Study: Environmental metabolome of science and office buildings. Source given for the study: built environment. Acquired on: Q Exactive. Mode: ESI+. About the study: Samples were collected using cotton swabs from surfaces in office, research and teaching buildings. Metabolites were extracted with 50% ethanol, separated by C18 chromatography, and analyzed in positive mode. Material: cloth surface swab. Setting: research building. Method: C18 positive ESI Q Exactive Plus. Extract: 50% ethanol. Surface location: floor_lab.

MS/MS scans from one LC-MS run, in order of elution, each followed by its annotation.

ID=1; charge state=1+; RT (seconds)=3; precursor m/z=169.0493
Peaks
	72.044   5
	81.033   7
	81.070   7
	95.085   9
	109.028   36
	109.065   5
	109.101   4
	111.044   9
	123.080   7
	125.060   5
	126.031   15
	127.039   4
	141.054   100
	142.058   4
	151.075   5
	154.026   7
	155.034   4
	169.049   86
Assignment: Ion C8H9O4+, likely [M+H]+ of C8H8O4; structure open.
Possible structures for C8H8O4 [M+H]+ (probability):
- 2,6-Dimethoxyquinone, COC1=CC(=O)C=C(OC)C1=O 0.30
- 2,5-Dimethoxy-1,4-benzoquinone, COC1=CC(=O)C(OC)=CC1=O 0.17
- 4,5-dimethoxycyclohexa-3,5-diene-1,2-dione, COC1=CC(=O)C(=O)C=C1OC 0.09
- 3,5-dimethoxycyclohexa-3,5-diene-1,2-dione, COC1=CC(=O)C(=O)C(OC)=C1 0.05
- not listed 0.39
Annotated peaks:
- 81.033 C5H5O+ loss of C3H4O3
- 81.070 C6H9+ loss of C2O4
- 109.028 C6H5O2+ loss of C2H4O2
- 111.044 C6H7O2+ loss of C2H2O2
- 125.060 C7H9O2+ loss of CO2
- 126.031 C6H6O3+•
- 141.054 C7H9O3+ loss of CO
- 169.049 precursor

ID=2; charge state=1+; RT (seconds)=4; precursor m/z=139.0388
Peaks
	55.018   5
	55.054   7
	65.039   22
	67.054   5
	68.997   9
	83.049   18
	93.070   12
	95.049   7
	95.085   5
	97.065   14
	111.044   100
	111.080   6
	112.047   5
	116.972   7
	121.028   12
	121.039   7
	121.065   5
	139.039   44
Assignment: Ion C7H7O3+, likely [M+H]+ of C7H6O3; structure open.
Possible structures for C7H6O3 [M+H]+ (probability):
- COC1=CC(=O)C=CC1=O 0.13
- 4-methoxycyclohexa-3,5-diene-1,2-dione, COC1=CC(=O)C(=O)C=C1 0.09
- 3-methoxy-[1,2]benzoquinone, COC1=CC=CC(=O)C1=O 0.07
- 2-hydroxy-5-methylcyclohexa-2,5-diene-1,4-dione, CC1=CC(=O)C(O)=CC1=O 0.05
- 4-(hydroxymethyl)cyclohexa-3,5-diene-1,2-dione, O=C1C=CC(CO)=CC1=O 0.04
- not listed 0.62
Annotated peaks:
- 55.018 C3H3O+ loss of C4H4O2
- 55.054 C4H7+ loss of C3O3
- 65.039 C5H5+ loss of C2H2O3
- 67.054 C5H7+ loss of C2O3
- 68.997 C3HO2+ loss of C4H6O
- 83.049 C5H7O+ loss of C2O2
- 95.049 C6H7O+ loss of CO2
- 111.044 C6H7O2+ loss of CO
- 121.028 C7H5O2+ loss of H2O
- 139.039 precursor

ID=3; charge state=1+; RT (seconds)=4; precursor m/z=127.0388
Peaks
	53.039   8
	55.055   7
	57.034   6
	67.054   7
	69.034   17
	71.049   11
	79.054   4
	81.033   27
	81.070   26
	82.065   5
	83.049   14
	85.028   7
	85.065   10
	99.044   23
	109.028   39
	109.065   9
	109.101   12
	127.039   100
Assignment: The ion is C6H7O3+.
Annotated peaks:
- 53.039 C4H5+ loss of C2H2O3
- 55.055 C4H7+ loss of C2O3
- 57.034 C3H5O+ loss of C3H2O2
- 69.034 C4H5O+ loss of C2H2O2
- 71.049 C4H7O+ loss of C2O2
- 81.033 C5H5O+ loss of CH2O2
- 83.049 C5H7O+ loss of CO2
- 85.028 C4H5O2+ loss of C2H2O
- 99.044 C5H7O2+ loss of CO
- 109.028 C6H5O2+ loss of H2O
- 127.039 precursor

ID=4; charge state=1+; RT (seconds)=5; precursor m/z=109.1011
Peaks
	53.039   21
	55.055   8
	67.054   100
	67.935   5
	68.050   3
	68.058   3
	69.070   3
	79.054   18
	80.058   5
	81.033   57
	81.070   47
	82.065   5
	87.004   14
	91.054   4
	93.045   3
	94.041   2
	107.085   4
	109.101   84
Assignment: The ion is C8H13+.
Annotated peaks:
- 53.039 C4H5+ loss of C4H8
- 55.055 C4H7+ loss of C4H6
- 67.054 C5H7+ loss of C3H6
- 79.054 C6H7+ loss of C2H6
- 81.070 C6H9+ loss of C2H4
- 109.101 precursor

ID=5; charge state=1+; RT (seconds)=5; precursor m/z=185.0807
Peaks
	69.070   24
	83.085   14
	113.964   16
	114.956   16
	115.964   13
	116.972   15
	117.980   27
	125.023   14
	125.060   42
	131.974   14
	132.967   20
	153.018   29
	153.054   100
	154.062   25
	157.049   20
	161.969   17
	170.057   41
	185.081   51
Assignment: The ion is C9H13O4+.
Possible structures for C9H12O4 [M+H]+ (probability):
- 2,4,5-trimethoxyphenol, COc1cc(OC)c(OC)cc1O 0.05
- 3,4,5-Trimethoxyphenol, COc1cc(O)cc(OC)c1OC 0.04
- ubiquinol-0, COc1c(O)cc(C)c(O)c1OC 0.04
- 6-methoxy-3,5-dimethylbenzene-1,2,4-triol, COc1c(C)c(O)c(C)c(O)c1O 0.04
- not listed 0.83
Annotated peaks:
- 69.070 C5H9+
- 83.085 C6H11+
- 125.023 C6H5O3+ loss of C3H8O
- 125.060 C7H9O2+ loss of C2H4O2
- 153.054 C8H9O3+ loss of CH4O
- 154.062 C8H10O3+•
- 157.049 C7H9O4+ loss of C2H4
- 170.057 C8H10O4+•
- 185.081 precursor

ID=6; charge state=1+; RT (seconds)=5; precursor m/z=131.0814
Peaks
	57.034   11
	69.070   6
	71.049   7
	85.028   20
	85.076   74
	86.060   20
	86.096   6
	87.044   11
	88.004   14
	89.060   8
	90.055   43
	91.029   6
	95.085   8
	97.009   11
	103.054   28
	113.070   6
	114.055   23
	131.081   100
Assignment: The ion is C5H11N2O2+.
Annotated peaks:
- 57.034 C3H5O+ loss of C2H6N2O
- 71.049 C4H7O+ loss of CH4N2O
- 85.028 C4H5O2+ loss of CH6N2
- 85.076 C4H9N2+ loss of CH2O2
- 86.060 C4H8NO+ loss of CH3NO
- 87.044 C4H7O2+ loss of CH4N2
- 89.060 C4H9O2+ loss of CH2N2
- 90.055 C3H8NO2+ loss of C2H3N
- 113.070 C5H9N2O+ loss of H2O
- 114.055 C5H8NO2+ loss of NH3
- 131.081 precursor

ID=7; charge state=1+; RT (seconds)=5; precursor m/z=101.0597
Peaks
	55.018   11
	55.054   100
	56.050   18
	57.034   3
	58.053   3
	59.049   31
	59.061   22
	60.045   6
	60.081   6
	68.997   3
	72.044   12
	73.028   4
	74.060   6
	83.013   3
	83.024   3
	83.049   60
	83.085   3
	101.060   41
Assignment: Ion C5H9O2+, likely [M+H]+ of C5H8O2; structure open.
Possible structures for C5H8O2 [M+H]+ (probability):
- 5-valerolactone, O=C1CCCCO1 0.24
- pent-2-enoic acid, CCC=CC(=O)O 0.11
- 4-ethyloxetan-2-one, CCC1CC(=O)O1 0.03
- Cyclobutanecarboxylic acid, O=C(O)C1CCC1 0.03
- not listed 0.59
Annotated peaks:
- 55.018 C3H3O+ loss of C2H6O
- 55.054 C4H7+ loss of CH2O2
- 59.049 C3H7O+ loss of C2H2O
- 83.049 C5H7O+ loss of H2O
- 101.060 precursor

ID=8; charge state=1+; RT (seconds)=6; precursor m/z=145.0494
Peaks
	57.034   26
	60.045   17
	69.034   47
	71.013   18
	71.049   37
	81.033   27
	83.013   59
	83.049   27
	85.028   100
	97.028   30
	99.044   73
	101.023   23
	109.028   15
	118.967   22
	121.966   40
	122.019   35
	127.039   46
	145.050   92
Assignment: The ion is C6H9O4+.
Annotated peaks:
- 57.034 C3H5O+ loss of C3H4O3
- 69.034 C4H5O+ loss of C2H4O3
- 71.013 C3H3O2+ loss of C3H6O2
- 71.049 C4H7O+ loss of C2H2O3
- 81.033 C5H5O+ loss of CH2O2 + H2O
- 83.013 C4H3O2+ loss of C2H6O2
- 83.049 C5H7O+ loss of CH2O3
- 85.028 C4H5O2+ loss of C2H4O2
- 97.028 C5H5O2+ loss of CH4O2
- 99.044 C5H7O2+ loss of CH2O2
- 101.023 C4H5O3+ loss of C2H4O
- 109.028 C6H5O2+ loss of 2 H2O
- 127.039 C6H7O3+ loss of H2O
- 145.050 precursor

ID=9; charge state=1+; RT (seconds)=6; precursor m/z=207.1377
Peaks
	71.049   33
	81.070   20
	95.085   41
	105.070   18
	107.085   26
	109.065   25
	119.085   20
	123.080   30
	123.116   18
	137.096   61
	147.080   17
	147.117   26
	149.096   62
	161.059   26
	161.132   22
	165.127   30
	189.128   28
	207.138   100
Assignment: The ion is C13H19O2+.
Annotated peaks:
- 71.049 C4H7O+
- 81.070 C6H9+
- 95.085 C7H11+
- 105.070 C8H9+
- 107.085 C8H11+
- 109.065 C7H9O+ loss of C6H10O
- 119.085 C9H11+ loss of C4H8O2
- 123.080 C8H11O+ loss of C5H8O
- 123.116 C9H15+ loss of C4H4O2
- 137.096 C9H13O+ loss of C4H6O
- 147.080 C10H11O+ loss of C3H8O
- 147.117 C11H15+ loss of C2H4O2
- 149.096 C10H13O+ loss of C3H6O
- 161.132 C12H17+ loss of CH2O2
- 165.127 C11H17O+ loss of C2H2O
- 189.128 C13H17O+ loss of H2O
- 207.138 precursor

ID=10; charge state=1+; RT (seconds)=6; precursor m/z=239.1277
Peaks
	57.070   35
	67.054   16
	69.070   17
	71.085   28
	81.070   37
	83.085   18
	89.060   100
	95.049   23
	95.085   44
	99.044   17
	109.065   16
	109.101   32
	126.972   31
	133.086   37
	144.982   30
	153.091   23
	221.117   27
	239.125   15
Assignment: Ion C13H19O4+, likely [M+H]+ of C13H18O4; structure open.
Annotated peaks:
- 57.070 C4H9+
- 67.054 C5H7+
- 69.070 C5H9+
- 71.085 C5H11+
- 81.070 C6H9+
- 83.085 C6H11+
- 89.060 C4H9O2+
- 95.049 C6H7O+
- 95.085 C7H11+
- 99.044 C5H7O2+
- 109.065 C7H9O+
- 109.101 C8H13+
- 133.086 C6H13O3+
- 153.091 C9H13O2+ loss of C4H6O2
- 221.117 C13H17O3+ loss of H2O
- 239.125 precursor

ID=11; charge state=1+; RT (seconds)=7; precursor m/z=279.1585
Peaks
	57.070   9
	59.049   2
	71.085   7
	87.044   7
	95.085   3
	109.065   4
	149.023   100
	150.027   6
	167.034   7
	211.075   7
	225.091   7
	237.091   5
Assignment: Ion C16H23O4+, likely [M+H]+ of C16H22O4; structure open. Class: Benzene and substituted derivatives.
Possible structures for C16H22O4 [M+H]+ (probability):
- MEHP, CCCCC(CC)COC(=O)c1ccccc1C(=O)O 0.30
- Octyl hydrogen phthalate, CCCCCCCCOC(=O)c1ccccc1C(=O)O 0.10
- Dibutyl phthalate, CCCCOC(=O)c1ccccc1C(=O)OCCCC 0.04
- not listed 0.56
Annotated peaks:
- 57.070 C4H9+
- 71.085 C5H11+
- 87.044 C4H7O2+
- 149.023 C8H5O3+
- 167.034 C8H7O4+

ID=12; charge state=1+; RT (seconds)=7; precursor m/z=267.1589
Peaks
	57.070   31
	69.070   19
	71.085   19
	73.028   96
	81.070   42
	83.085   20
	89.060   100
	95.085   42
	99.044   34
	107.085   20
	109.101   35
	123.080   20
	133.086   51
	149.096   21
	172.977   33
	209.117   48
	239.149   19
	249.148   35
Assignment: The ion is C15H23O4+.
Annotated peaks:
- 57.070 C4H9+
- 69.070 C5H9+
- 71.085 C5H11+
- 73.028 C3H5O2+
- 81.070 C6H9+
- 83.085 C6H11+
- 95.085 C7H11+
- 99.044 C5H7O2+
- 107.085 C8H11+
- 109.101 C8H13+
- 123.080 C8H11O+
- 149.096 C10H13O+
- 209.117 C12H17O3+ loss of C3H6O
- 249.148 C15H21O3+ loss of H2O

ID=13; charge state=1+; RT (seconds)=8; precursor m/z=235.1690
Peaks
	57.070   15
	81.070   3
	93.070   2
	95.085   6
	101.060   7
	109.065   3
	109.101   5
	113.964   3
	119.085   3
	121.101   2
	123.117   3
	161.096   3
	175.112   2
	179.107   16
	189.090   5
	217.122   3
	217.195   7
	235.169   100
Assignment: Ion C15H23O2+, likely [M+H]+ of C15H22O2; structure open.
Possible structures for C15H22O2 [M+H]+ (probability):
- 3,5-Ditert-butyl-4-hydroxybenzaldehyde, CC(C)(C)c1cc(C=O)cc(C(C)(C)C)c1O 0.10
- 3,5-Di-tert-butylsalicylaldehyde, CC(C)(C)c1cc(C=O)c(O)c(C(C)(C)C)c1 0.10
- 3,5-Di-tert-butylbenzoic acid, CC(C)(C)c1cc(C(=O)O)cc(C(C)(C)C)c1 0.04
- not listed 0.76
Annotated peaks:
- 57.070 C4H9+
- 81.070 C6H9+
- 93.070 C7H9+
- 95.085 C7H11+
- 101.060 C5H9O2+
- 109.065 C7H9O+
- 109.101 C8H13+
- 119.085 C9H11+
- 121.101 C9H13+
- 123.117 C9H15+
- 161.096 C11H13O+ loss of C4H10O
- 175.112 C12H15O+ loss of C3H8O
- 179.107 C11H15O2+ loss of C4H8
- 235.169 precursor

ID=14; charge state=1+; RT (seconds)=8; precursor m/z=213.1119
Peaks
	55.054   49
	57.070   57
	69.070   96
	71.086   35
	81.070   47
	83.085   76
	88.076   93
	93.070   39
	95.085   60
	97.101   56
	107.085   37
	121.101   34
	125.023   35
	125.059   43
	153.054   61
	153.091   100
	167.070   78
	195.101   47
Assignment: Ion C11H17O4+, likely [M+H]+ of C11H16O4; structure open.
Annotated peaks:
- 55.054 C4H7+
- 57.070 C4H9+
- 69.070 C5H9+
- 71.086 C5H11+
- 81.070 C6H9+
- 83.085 C6H11+
- 93.070 C7H9+
- 95.085 C7H11+
- 97.101 C7H13+
- 107.085 C8H11+
- 121.101 C9H13+ loss of C2H4O4
- 125.023 C6H5O3+ loss of C5H12O
- 125.059 C7H9O2+ loss of C4H8O2
- 153.054 C8H9O3+ loss of C3H8O
- 153.091 C9H13O2+ loss of C2H4O2
- 167.070 C9H11O3+ loss of C2H6O
- 195.101 C11H15O3+ loss of H2O

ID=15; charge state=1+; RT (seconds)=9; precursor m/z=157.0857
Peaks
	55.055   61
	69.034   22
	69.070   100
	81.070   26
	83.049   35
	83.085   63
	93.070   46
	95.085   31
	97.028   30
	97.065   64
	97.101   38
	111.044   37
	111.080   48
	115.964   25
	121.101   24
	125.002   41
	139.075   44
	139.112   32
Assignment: The ion is C8H13O3+.
Annotated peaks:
- 55.055 C4H7+
- 69.034 C4H5O+ loss of C4H8O2
- 69.070 C5H9+ loss of C3H4O3
- 81.070 C6H9+ loss of C2H4O3
- 83.049 C5H7O+ loss of C3H6O2
- 83.085 C6H11+ loss of C2H2O3
- 93.070 C7H9+ loss of CH2O2 + H2O
- 95.085 C7H11+ loss of CH2O3
- 97.028 C5H5O2+ loss of C3H8O
- 97.065 C6H9O+ loss of C2H4O2
- 111.044 C6H7O2+ loss of C2H6O
- 111.080 C7H11O+ loss of CH2O2
- 139.075 C8H11O2+ loss of H2O

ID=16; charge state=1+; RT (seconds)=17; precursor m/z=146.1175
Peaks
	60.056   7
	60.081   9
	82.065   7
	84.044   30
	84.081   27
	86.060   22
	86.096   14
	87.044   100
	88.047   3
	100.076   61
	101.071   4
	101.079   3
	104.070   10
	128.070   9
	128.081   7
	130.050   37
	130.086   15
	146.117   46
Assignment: The ion is C7H16NO2+.
Annotated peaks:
- 60.081 C3H10N+ loss of C4H6O2
- 82.065 C5H8N+ loss of C2H8O2
- 84.044 C4H6NO+ loss of C3H10O
- 84.081 C5H10N+ loss of C2H6O2
- 86.060 C4H8NO+ loss of C3H8O
- 86.096 C5H12N+ loss of C2H4O2
- 87.044 C4H7O2+ loss of C3H9N
- 100.076 C5H10NO+ loss of C2H6O
- 104.070 C4H10NO2+ loss of C3H6
- 130.086 C6H12NO2+ loss of CH4
- 146.117 precursor

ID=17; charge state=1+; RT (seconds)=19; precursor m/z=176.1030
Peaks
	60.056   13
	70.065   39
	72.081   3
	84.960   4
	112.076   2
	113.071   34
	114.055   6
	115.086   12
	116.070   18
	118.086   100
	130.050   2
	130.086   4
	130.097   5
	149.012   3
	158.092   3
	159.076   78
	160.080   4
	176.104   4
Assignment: Formula C6H13N3O3, ion [M+H]+. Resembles Citrulline (NC(=O)NCCCC(N)C(=O)O) but not peak for peak; possibly an isomer. Class: Organic acids and derivatives > Carboxylic acids and derivatives.
Annotated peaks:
- 70.065 C4H8N+
- 113.071 C5H9N2O+ loss of CH5NO2
- 114.055 C5H8NO2+ loss of CH6N2O
- 115.086 C5H11N2O+ loss of CH3NO2
- 116.070 C5H10NO2+ loss of CH4N2O
- 118.086 C5H12NO2+ loss of CH2N2O
- 130.097 C5H12N3O+ loss of CH2O2
- 159.076 C6H11N2O3+ loss of NH3
- 176.104 precursor

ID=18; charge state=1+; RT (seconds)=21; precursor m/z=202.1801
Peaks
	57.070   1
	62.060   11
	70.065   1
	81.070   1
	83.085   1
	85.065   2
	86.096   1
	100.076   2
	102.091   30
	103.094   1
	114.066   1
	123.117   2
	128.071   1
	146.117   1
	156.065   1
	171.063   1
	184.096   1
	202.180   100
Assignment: [M+H]+, C11H23NO2, CC1(C)CC(O)CC(C)(C)N1CCO, 4-Hydroxy-1-(2-hydroxyethyl)-2,2,6,6-tetramethylpiperidine [level 2].
Annotated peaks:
- 62.060 C2H8NO+
- 81.070 C6H9+
- 83.085 C6H11+
- 85.065 C5H9O+
- 102.091 C5H12NO+
- 123.117 C9H15+ loss of C2H9NO2
- 146.117 C7H16NO2+ loss of C4H8
- 202.180 precursor

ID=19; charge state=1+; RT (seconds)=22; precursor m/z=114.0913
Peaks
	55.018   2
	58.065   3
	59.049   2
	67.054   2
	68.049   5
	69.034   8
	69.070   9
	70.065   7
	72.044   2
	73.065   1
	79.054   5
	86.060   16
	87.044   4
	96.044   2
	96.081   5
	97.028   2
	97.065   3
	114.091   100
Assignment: The ion is C6H12NO+.
Annotated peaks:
- 55.018 C3H3O+ loss of C3H9N
- 58.065 C3H8N+ loss of C3H4O
- 59.049 C3H7O+ loss of C3H5N
- 67.054 C5H7+ loss of CH5NO
- 68.049 C4H6N+ loss of C2H6O
- 69.034 C4H5O+ loss of C2H7N
- 69.070 C5H9+ loss of CH3NO
- 70.065 C4H8N+ loss of C2H4O
- 72.044 C3H6NO+ loss of C3H6
- 73.065 C4H9O+ loss of C2H3N
- 79.054 C6H7+ loss of H2O + NH3
- 86.060 C4H8NO+ loss of C2H4
- 96.081 C6H10N+ loss of H2O
- 97.065 C6H9O+ loss of NH3
- 114.091 precursor

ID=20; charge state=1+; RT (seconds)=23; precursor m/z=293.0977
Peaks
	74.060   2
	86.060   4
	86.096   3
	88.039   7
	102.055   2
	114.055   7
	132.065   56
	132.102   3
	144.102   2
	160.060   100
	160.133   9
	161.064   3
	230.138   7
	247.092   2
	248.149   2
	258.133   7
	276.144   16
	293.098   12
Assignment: EDTA, C10H16N2O8, [M+H]+, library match (level 2). SMILES O=C(O)CN(CCN(CC(=O)O)CC(=O)O)CC(=O)O. Belongs to Carboxylic acids and derivatives.
Annotated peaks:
- 86.060 C4H8NO+
- 88.039 C3H6NO2+
- 102.055 C4H8NO2+
- 114.055 C5H8NO2+
- 132.065 C5H10NO3+
- 132.102 C6H14NO2+
- 160.060 C6H10NO4+ (*CCN(CC(=O)O)CC(=O)O)
- 247.092 C9H15N2O6+ loss of CH2O2
- 293.098 precursor

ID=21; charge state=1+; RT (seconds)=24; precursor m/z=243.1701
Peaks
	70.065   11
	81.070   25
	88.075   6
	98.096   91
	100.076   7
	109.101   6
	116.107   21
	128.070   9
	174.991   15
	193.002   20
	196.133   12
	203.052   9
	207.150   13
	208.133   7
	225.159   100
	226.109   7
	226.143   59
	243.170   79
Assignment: The ion is C12H23N2O3+.
Annotated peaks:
- 70.065 C4H8N+
- 81.070 C6H9+
- 88.075 C4H10NO+
- 98.096 C6H12N+
- 100.076 C5H10NO+
- 109.101 C8H13+
- 116.107 C6H14NO+
- 128.070 C6H10NO2+
- 196.133 C11H18NO2+ loss of CH5NO
- 208.133 C12H18NO2+ loss of H2O + NH3
- 225.159 C12H21N2O2+ loss of H2O
- 226.143 C12H20NO3+ loss of NH3
- 243.170 precursor

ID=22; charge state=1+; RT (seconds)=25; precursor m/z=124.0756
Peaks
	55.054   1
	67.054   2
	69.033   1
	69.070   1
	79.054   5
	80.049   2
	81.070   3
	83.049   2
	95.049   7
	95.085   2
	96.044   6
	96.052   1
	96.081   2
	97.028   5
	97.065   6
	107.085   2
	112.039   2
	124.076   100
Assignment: The ion is C7H10NO+.
Annotated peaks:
- 55.054 C4H7+ loss of C3H3NO
- 67.054 C5H7+ loss of C2H3NO
- 69.033 C4H5O+ loss of C3H5N
- 69.070 C5H9+ loss of C2HNO
- 79.054 C6H7+ loss of CH3NO
- 80.049 C5H6N+ loss of C2H4O
- 81.070 C6H9+ loss of HNCO
- 83.049 C5H7O+ loss of C2H3N
- 95.049 C6H7O+ loss of CH3N
- 96.044 C5H6NO+ loss of C2H4
- 96.081 C6H10N+ loss of CO
- 97.065 C6H9O+ loss of HCN
- 124.076 precursor

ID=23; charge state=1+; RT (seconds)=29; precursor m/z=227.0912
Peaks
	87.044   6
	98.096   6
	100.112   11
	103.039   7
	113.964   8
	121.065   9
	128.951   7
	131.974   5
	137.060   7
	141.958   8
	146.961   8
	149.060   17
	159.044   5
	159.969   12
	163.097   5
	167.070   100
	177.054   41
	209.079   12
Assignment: Ion C11H15O5+, likely [M+H]+ of C11H14O5; structure open.
Annotated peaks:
- 87.044 C4H7O2+
- 103.039 C4H7O3+
- 121.065 C8H9O+
- 137.060 C8H9O2+ loss of C3H6O3
- 149.060 C9H9O2+ loss of C2H6O3
- 159.044 C10H7O2+ loss of CH8O3
- 167.070 C9H11O3+ loss of C2H4O2
- 177.054 C10H9O3+ loss of CH6O2

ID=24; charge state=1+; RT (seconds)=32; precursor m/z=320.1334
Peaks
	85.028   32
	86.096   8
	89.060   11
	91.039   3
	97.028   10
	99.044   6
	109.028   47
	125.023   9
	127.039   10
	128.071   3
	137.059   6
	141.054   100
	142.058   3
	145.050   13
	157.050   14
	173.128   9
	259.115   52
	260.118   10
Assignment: Ion C13H22NO8+, likely [M+NH4]+ of C13H18O8; structure open.
Annotated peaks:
- 85.028 C4H5O2+
- 89.060 C4H9O2+
- 97.028 C5H5O2+
- 99.044 C5H7O2+
- 109.028 C6H5O2+
- 125.023 C6H5O3+
- 127.039 C6H7O3+
- 137.059 C8H9O2+
- 141.054 C7H9O3+
- 145.050 C6H9O4+
- 157.050 C7H9O4+

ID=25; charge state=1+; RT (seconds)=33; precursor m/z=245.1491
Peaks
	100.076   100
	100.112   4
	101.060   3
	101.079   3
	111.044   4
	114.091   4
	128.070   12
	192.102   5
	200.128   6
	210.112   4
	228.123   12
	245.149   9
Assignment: Ion C11H21N2O4+, likely [M+H]+ of C11H20N2O4; structure open.
Annotated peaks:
- 100.076 C5H10NO+
- 111.044 C6H7O2+
- 128.070 C6H10NO2+
- 192.102 C11H14NO2+ loss of 2 H2O + NH3
- 200.128 C10H18NO3+ loss of CH3NO
- 228.123 C11H18NO4+ loss of NH3
- 245.149 precursor

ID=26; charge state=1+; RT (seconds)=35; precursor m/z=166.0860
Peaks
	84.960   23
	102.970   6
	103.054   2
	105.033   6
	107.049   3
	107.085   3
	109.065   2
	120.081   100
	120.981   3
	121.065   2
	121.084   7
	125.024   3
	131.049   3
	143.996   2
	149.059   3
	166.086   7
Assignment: The ion is C9H12NO2+. Class: Carboxylic acids and derivatives.
Annotated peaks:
- 105.033 C7H5O+ loss of C2H7NO
- 120.081 C8H10N+ loss of CH2O2
- 166.086 precursor

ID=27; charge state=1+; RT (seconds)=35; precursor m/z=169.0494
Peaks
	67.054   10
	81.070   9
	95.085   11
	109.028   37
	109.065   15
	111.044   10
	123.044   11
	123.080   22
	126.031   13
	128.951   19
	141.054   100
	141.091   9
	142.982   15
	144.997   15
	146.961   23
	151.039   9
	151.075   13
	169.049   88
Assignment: Ion C8H9O4+, likely [M+H]+ of C8H8O4; structure open.
Possible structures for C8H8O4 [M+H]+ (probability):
- 2,6-Dimethoxyquinone, COC1=CC(=O)C=C(OC)C1=O 0.18
- 2,5-Dimethoxy-1,4-benzoquinone, COC1=CC(=O)C(OC)=CC1=O 0.14
- 4,5-dimethoxycyclohexa-3,5-diene-1,2-dione, COC1=CC(=O)C(=O)C=C1OC 0.05
- 3,5-dimethoxycyclohexa-3,5-diene-1,2-dione, COC1=CC(=O)C(=O)C(OC)=C1 0.04
- not listed 0.59
Annotated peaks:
- 67.054 C5H7+
- 81.070 C6H9+ loss of C2O4
- 109.028 C6H5O2+ loss of C2H4O2
- 111.044 C6H7O2+ loss of C2H2O2
- 123.044 C7H7O2+ loss of CH2O2
- 126.031 C6H6O3+•
- 141.054 C7H9O3+ loss of CO
- 151.039 C8H7O3+ loss of H2O
- 169.049 precursor

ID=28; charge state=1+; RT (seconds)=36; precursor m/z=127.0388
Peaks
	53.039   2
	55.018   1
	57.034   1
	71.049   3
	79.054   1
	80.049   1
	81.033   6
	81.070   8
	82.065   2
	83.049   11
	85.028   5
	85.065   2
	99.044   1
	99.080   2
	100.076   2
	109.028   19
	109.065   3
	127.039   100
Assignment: The ion is C6H7O3+.
Annotated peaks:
- 53.039 C4H5+ loss of C2H2O3
- 55.018 C3H3O+ loss of C3H4O2
- 57.034 C3H5O+ loss of C3H2O2
- 71.049 C4H7O+ loss of C2O2
- 81.033 C5H5O+ loss of CH2O2
- 83.049 C5H7O+ loss of CO2
- 85.028 C4H5O2+ loss of C2H2O
- 99.044 C5H7O2+ loss of CO
- 109.028 C6H5O2+ loss of H2O
- 127.039 precursor

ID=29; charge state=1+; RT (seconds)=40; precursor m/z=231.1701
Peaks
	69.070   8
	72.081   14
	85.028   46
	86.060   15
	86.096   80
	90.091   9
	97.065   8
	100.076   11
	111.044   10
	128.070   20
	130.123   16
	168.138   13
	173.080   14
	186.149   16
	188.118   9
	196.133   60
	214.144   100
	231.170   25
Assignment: The ion is C11H23N2O3+. Class: Fatty Acyls.
Possible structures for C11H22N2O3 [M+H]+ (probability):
- NC(=O)CCCCC(=O)NCCCCCO (in silico) 0.14
- not listed 0.86
Annotated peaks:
- 69.070 C5H9+
- 72.081 C4H10N+
- 85.028 C4H5O2+
- 86.060 C4H8NO+
- 86.096 C5H12N+
- 90.091 C4H12NO+
- 97.065 C6H9O+
- 100.076 C5H10NO+
- 111.044 C6H7O2+
- 128.070 C6H10NO2+
- 130.123 C7H16NO+
- 168.138 C10H18NO+ loss of CH5NO2
- 186.149 C10H20NO2+ loss of CH3NO
- 196.133 C11H18NO2+ loss of H2O + NH3
- 214.144 C11H20NO3+ loss of NH3
- 231.170 precursor
